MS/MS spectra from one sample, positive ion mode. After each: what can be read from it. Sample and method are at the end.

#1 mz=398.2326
{112.086, 3} | {119.012, 3} | {149.023, 100} <C8H5O3+> | {211.092, 3} | {240.103, 4} | {268.096, 5} <C16H14NO3+> | {296.127, 6} <C18H18NO3+> | {357.147, 34} | {358.153, 4} | {369.192, 5} | {398.233, 51} <precursor>
Identity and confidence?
Ion formula C24H32NO4+; adduct and structure open. Likely class: Benzene and substituted derivatives. Elutes at 503 s.

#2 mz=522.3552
{60.081, 4} | {86.096, 11} <C5H12N+> | {104.107, 72} <C5H14NO+> | {125.000, 2} | {184.073, 100} <C5H15NO4P+> | {339.288, 3} | {504.344, 3}
What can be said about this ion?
lysophosphatidylcholine; LPC 18:1; C26H52NO7P; [M+H]+. Elutes at 438 s.

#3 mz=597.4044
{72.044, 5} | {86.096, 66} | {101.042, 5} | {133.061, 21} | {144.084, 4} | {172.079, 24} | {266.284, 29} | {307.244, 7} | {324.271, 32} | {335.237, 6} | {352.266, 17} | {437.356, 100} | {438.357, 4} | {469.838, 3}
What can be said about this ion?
Unknown. Elutes at 525 s.

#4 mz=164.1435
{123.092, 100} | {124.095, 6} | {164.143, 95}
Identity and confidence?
Not annotated. Elutes at 594 s.

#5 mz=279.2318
{67.054, 70} <C5H7+> | {69.070, 8} <C5H9+> | {81.070, 97} <C6H9+> | {83.085, 7} <C6H11+> | {95.086, 100} <C7H11+> | {107.085, 6} <C8H11+> | {109.101, 87} <C8H13+> | {121.101, 6} <C9H13+> | {123.117, 65} <C9H15+> | {135.117, 6} <C10H15+> | {137.132, 21} <C10H17+> | {173.133, 6} | {261.221, 5} <C18H29O+> | {279.232, 34} <precursor>
Which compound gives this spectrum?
Ion formula C18H31O2+; adduct and structure open. Likely class: Fatty Acyls. Elutes at 489 s.

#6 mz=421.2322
{57.070, 4} <C4H9+> | {88.894, 2} | {106.023, 2} | {120.951, 2} | {146.982, 83} <C2H5NaO4P+> | {171.138, 14} <C10H19O2+> | {203.044, 20} <C6H13NaO4P+> | {221.055, 36} <C6H15NaO5P+> | {321.109, 3} | {321.143, 76} <C12H27NaO6P+> | {364.987, 3} | {421.232, 100} <precursor>
Best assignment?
C18H39NaO7P+; most likely C18H39O7P as [M+Na]+. No structure assigned. Elutes at 442 s.
Structure candidates for C18H39O7P [M+Na]+, most likely first: Tri(butoxyethyl)phosphate, CCCCOCCOP(=O)(OCCOCCCC)OCCOCCCC: 0.17; something else: 0.83

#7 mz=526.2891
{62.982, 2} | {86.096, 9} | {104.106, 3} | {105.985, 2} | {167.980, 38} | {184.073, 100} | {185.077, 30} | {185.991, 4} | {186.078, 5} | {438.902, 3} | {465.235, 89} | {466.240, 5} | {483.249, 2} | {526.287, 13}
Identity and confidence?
No annotation. Elutes at 465 s.

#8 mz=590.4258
{57.070, 19} <C4H9+> | {71.086, 40} <C5H11+> | {85.101, 21} <C6H13+> | {87.044, 7} <C4H7O2+> | {89.060, 100} | {121.065, 14} <C8H9O+> | {130.087, 4} | {131.070, 4} | {133.086, 46} | {165.091, 15} <C10H13O2+> | {177.112, 6} | {247.206, 22} <C17H27O+> | {259.056, 4} | {291.232, 30} <C19H31O2+>
Identity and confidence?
C31H60NO9+; most likely C31H56O9 as [M+NH4]+. No structure assigned. Elutes at 465 s.
Structure candidates for C31H56O9 [M+NH4]+, most likely first: CCCCCCCCCc1ccc(OCCOCCOCCOCCOCCOCCOCCOCCO)cc1: 0.42; CCCCCCC(C)(C)c1ccc(OCCOCCOCCOCCOCCOCCOCCOCCO)cc1: 0.07; CCC(C)CCC(CC)c1ccc(OCCOCCOCCOCCOCCOCCOCCOCCO)cc1: 0.03; something else: 0.48

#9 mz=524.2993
{81.070, 10} <C6H9+> | {86.097, 8} <C5H12N+> | {88.039, 42} <C3H6NO2+> | {95.086, 7} <C7H11+> | {104.107, 66} <C5H14NO+> | {105.110, 10} | {106.050, 27} <C3H8NO3+> | {155.010, 23} <C3H8O5P+> | {173.021, 9} <C3H10O6P+> | {184.073, 80} <C5H15NO4P+> | {185.077, 12} | {265.251, 7} | {339.289, 100} <C21H39O3+> | {352.285, 10} <C21H38NO3+>
What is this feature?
Lipid LPS 18:1 (C24H46NO9P, [M+H]+); chains and positions are not fixed. Elutes at 449 s.

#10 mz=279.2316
{67.054, 35} <C5H7+> | {71.086, 97} <C5H11+> | {81.070, 48} <C6H9+> | {95.085, 43} <C7H11+> | {99.080, 100} <C6H11O+> | {109.101, 18} <C8H13+> | {147.117, 80} <C11H15+> | {165.127, 45} <C11H17O+> | {192.911, 45} | {210.921, 43} | {215.926, 17} | {233.938, 19} | {261.220, 18} | {279.231, 25} <precursor>
Which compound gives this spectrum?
Ion formula C18H31O2+; adduct and structure open. Elutes at 447 s.

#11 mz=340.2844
{60.045, 57} <C2H6NO+> | {69.070, 23} <C5H9+> | {81.070, 8} <C6H9+> | {83.085, 27} <C6H11+> | {95.085, 15} <C7H11+> | {97.101, 22} <C7H13+> | {111.117, 7} <C8H15+> | {133.101, 6} <C10H13+> | {245.225, 9} | {263.238, 9} <C18H31O+> | {280.263, 8} <C18H34NO+> | {298.274, 58} <C18H36NO2+> | {322.271, 6} | {340.285, 100} <precursor>
What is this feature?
C20H38NO3+; most likely C20H37NO3 as [M+H]+. No structure assigned. Elutes at 478 s.

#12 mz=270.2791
{57.070, 20} <C4H9+> | {71.086, 21} <C5H11+> | {158.154, 51} <C9H20NO+> | {179.022, 1} | {232.062, 1} | {270.279, 100} <precursor>
What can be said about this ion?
C17H36NO+; most likely C17H35NO as [M+H]+. No structure assigned. Elutes at 519 s.
Structure candidates for C17H35NO [M+H]+, most likely first: N,N-bis(2-ethylhexyl)formamide, CCCCC(CC)CN(C=O)CC(CC)CCCC: 0.28; N,N-dioctylformamide, CCCCCCCCN(C=O)CCCCCCCC: 0.06; N-octylnonanamide, CCCCCCCCNC(=O)CCCCCCCC: 0.04; something else: 0.62

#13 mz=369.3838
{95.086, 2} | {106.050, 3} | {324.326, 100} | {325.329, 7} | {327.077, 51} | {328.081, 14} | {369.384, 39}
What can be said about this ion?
Unknown. Elutes at 477 s.

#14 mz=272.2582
{57.070, 16} <C4H9+> | {62.060, 100} <C2H8NO+> | {71.086, 11} <C5H11+> | {81.070, 4} <C6H9+> | {83.086, 5} <C6H11+> | {84.081, 6} <C5H10N+> | {85.101, 6} <C6H13+> | {90.055, 65} <C3H8NO2+> | {95.085, 10} <C7H11+> | {109.101, 5} <C8H13+> | {201.123, 6} | {254.248, 5} <C16H32NO+> | {255.231, 12} <C16H31O2+> | {272.258, 6} <precursor>
What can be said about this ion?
Lipid: NAE 14:0 (C16H33NO2, [M+H]+). Elutes at 437 s.

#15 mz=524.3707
{60.081, 3} | {86.096, 11} <C5H12N+> | {104.107, 72} <C5H14NO+> | {125.000, 3} | {184.073, 100} <C5H15NO4P+> | {341.305, 3} | {506.361, 4}
Annotation?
lysophosphatidylcholine; LPC 18:0; C26H54NO7P; [M+H]+. Elutes at 474 s.

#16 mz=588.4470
{55.055, 2} | {57.070, 2} | {71.086, 6} <C5H11+> | {101.060, 11} <C5H9O2+> | {111.044, 17} <C6H7O2+> | {129.055, 26} <C6H9O3+> | {147.065, 17} <C6H11O4+> | {189.112, 2} | {201.112, 29} <C10H17O4+> | {313.237, 100} <C18H33O4+> | {314.239, 4}
What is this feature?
C32H62NO8+; most likely C32H58O8 as [M+NH4]+. No structure assigned. Elutes at 583 s.

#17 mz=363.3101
{57.070, 33} <C4H9+> | {71.086, 26} <C5H11+> | {73.065, 2} <C4H9O+> | {85.101, 22} <C6H13+> | {87.044, 4} <C4H7O2+> | {89.060, 100} | {107.070, 5} <C4H11O3+> | {130.086, 3} | {133.086, 31} | {151.097, 4} <C6H15O4+> | {195.122, 6} <C8H19O5+>
What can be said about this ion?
Level 2: 3,6,9,12-Tetraoxatetracosan-1-ol | C20H42O5 | [M+H]+ | CCCCCCCCCCCCOCCOCCOCCOCCO Branching and double-bond position are not determined by this spectrum. Elutes at 486 s.

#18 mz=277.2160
{67.054, 22} <C5H7+> | {69.070, 17} <C5H9+> | {79.054, 20} <C6H7+> | {81.070, 26} <C6H9+> | {93.070, 46} <C7H9+> | {95.086, 18} <C7H11+> | {107.085, 31} <C8H11+> | {121.101, 19} <C9H13+> | {135.117, 18} <C10H15+> | {147.117, 15} <C11H15+> | {149.132, 18} <C11H17+> | {161.133, 17} <C12H17+> | {235.169, 100} <C15H23O2+> | {277.216, 79} <precursor>
What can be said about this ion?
Ion formula C18H29O2+; adduct and structure open. Elutes at 440 s.

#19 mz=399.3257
{95.086, 29} <C7H11+> | {101.060, 24} <C5H9O2+> | {109.101, 28} <C8H13+> | {135.117, 33} <C10H15+> | {147.117, 23} <C11H15+> | {149.133, 33} <C11H17+> | {161.132, 28} <C12H17+> | {215.179, 42} <C16H23+> | {221.153, 31} <C14H21O2+> | {229.195, 24} <C17H25+> | {247.169, 25} <C16H23O2+> | {339.268, 24} <C24H35O+> | {357.278, 100} <C24H37O2+> | {399.325, 52} <precursor>
What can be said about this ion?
C27H43O2+; most likely C27H46O4 as [M+H-2H2O]+. No structure assigned. Elutes at 514 s.
Structure candidates for C27H46O4 [M+H-2H2O]+, most likely first: CC(C)OC(=O)CCC(C)C1CCC2C3CCC4CC(O)CCC4(C)C3CC(O)C12C (in silico): 0.07; CCCOC(=O)CCC(C)C1CCC2C3CCC4CC(O)CCC4(C)C3CC(O)C12C: 0.07; CC(C)OC1CCC2(C)C(C1)CC(O)C1C2CCC2(C)C(C(C)CCC(=O)O)CCC12: 0.05; CC(C)OC1CC2CC(O)CCC2(C)C2CCC3(C)C(C(C)CCC(=O)O)CCC3C12: 0.03; something else: 0.78

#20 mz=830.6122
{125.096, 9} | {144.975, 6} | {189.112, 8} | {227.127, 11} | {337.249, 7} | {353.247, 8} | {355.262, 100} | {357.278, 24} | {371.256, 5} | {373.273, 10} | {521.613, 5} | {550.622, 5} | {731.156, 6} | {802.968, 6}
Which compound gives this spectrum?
No confident match or formula. Elutes at 511 s.

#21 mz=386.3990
{60.045, 98} <C2H6NO+> | {81.070, 12} <C6H9+> | {95.086, 8} <C7H11+> | {109.101, 6} <C8H13+> | {120.003, 6} | {211.052, 6} | {324.328, 9} | {325.328, 7} | {338.376, 35} | {350.379, 12} <C24H48N+> | {368.388, 100} <C24H50NO+>
Which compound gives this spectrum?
C24H52NO2+; most likely C24H51NO2 as [M+H]+. No structure assigned. Elutes at 479 s.

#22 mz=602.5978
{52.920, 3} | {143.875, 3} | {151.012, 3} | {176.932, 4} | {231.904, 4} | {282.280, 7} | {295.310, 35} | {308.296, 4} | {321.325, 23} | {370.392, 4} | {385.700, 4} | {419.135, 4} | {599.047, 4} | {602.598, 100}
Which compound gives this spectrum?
Unknown. Elutes at 490 s.

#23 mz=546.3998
{57.070, 9} <C4H9+> | {71.086, 38} <C5H11+> | {85.101, 22} <C6H13+> | {86.096, 14} | {89.060, 100} | {104.107, 15} | {121.065, 27} <C8H9O+> | {133.086, 66} | {146.982, 37} | {165.091, 28} <C10H13O2+> | {247.206, 34} <C17H27O+> | {291.231, 25} <C19H31O2+> | {341.305, 17} <C21H41O3+> | {445.191, 8}
What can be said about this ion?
C29H56NO8+; most likely C29H52O8 as [M+NH4]+. No structure assigned. Elutes at 466 s.
Structure candidates for C29H52O8 [M+NH4]+, most likely first: CCCCCCCCCc1ccc(OCCOCCOCCOCCOCCOCCOCCO)cc1: 0.49; CCCCCCC(C)(C)c1ccc(OCCOCCOCCOCCOCCOCCOCCO)cc1: 0.06; CCC(C)CCC(CC)c1ccc(OCCOCCOCCOCCOCCOCCOCCO)cc1: 0.05; CC(C)CCCCCCc1ccc(OCCOCCOCCOCCOCCOCCOCCO)cc1: 0.03; something else: 0.37

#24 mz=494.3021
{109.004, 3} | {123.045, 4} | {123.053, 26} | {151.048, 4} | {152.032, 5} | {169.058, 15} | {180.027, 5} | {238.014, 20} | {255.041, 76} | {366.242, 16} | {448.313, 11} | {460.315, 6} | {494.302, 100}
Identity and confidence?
No annotation. Elutes at 472 s.

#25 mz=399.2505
{55.055, 43} <C4H7+> | {57.070, 100} <C4H9+ (*CCCC)> | {59.049, 5} <C3H7O+> | {83.085, 43} <C6H11+> | {98.941, 3} | {98.984, 19} <H4O4P+> | {101.096, 72} <C6H13O+ (*CCOCCCC)> | {117.959, 4} | {125.000, 10} <C2H6O4P+> | {142.122, 3} | {143.010, 25} <C2H8O5P+> | {199.073, 56} <C6H16O5P+> | {229.977, 3} | {236.009, 3}
What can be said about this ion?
Neutral formula C18H39O7P ([M+H]+); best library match Tri(butoxyethyl)phosphate, SMILES CCCCOCCOP(=O)(OCCOCCCC)OCCOCCCC. Elutes at 441 s.

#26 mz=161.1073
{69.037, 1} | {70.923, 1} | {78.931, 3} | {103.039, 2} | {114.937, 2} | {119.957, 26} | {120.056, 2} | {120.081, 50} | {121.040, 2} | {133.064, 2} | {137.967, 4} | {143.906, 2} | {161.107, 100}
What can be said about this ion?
Unassigned. Elutes at 459 s.

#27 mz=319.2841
{57.070, 30} <C4H9+> | {71.086, 32} <C5H11+> | {85.101, 14} <C6H13+> | {89.060, 100} | {133.086, 7} | {151.097, 11} <C6H15O4+> | {215.953, 3} | {216.781, 4} | {292.793, 3}
Best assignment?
Triethylene Glycol Monododecyl Ether, C18H38O4, [M+H]+, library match (level 2). SMILES CCCCCCCCCCCCOCCOCCOCCO Chain, branch and double-bond positions are not determined. Elutes at 488 s.

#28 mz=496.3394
{60.081, 3} | {86.096, 10} <C5H12N+> | {104.107, 68} <C5H14NO+> | {125.000, 3} | {184.073, 100} <C5H15NO4P+> | {185.077, 2} | {313.273, 4} | {478.329, 4}
What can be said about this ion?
Fragments are those of a lysophosphatidylcholine. Mass fits LPC 16:0, C24H50NO7P, as [M+H]+. Elutes at 430 s.

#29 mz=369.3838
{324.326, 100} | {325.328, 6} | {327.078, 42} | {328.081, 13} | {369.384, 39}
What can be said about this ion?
No annotation. Elutes at 484 s.

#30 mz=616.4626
{57.070, 13} <C4H9+> | {71.086, 18} <C5H11+> | {83.086, 3} | {85.101, 16} <C6H13+> | {87.044, 8} <C4H7O2+> | {89.060, 100} <C4H9O2+> | {104.107, 9} | {117.091, 3} | {130.086, 3} | {133.086, 53} <C6H13O3+> | {177.112, 9} <C8H17O4+> | {325.036, 4}
Which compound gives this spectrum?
C30H66NO11+; most likely C30H62O11 as [M+NH4]+. No structure assigned. Likely class: Organooxygen compounds. Elutes at 431 s.
Structure candidates for C30H62O11 [M+NH4]+, most likely first: CCCCCCCCCCOCCOCCOCCOCCOCCOCCOCCOCCOCCOCCO: 0.46; something else: 0.54

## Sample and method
Organism listed for the study: Mammalia
Acquired on: Q Exactive
Run details: extract: 50% methanol; material: in vitro digested food; method: LC-MS/MS, Q Exactive, DDA
Study: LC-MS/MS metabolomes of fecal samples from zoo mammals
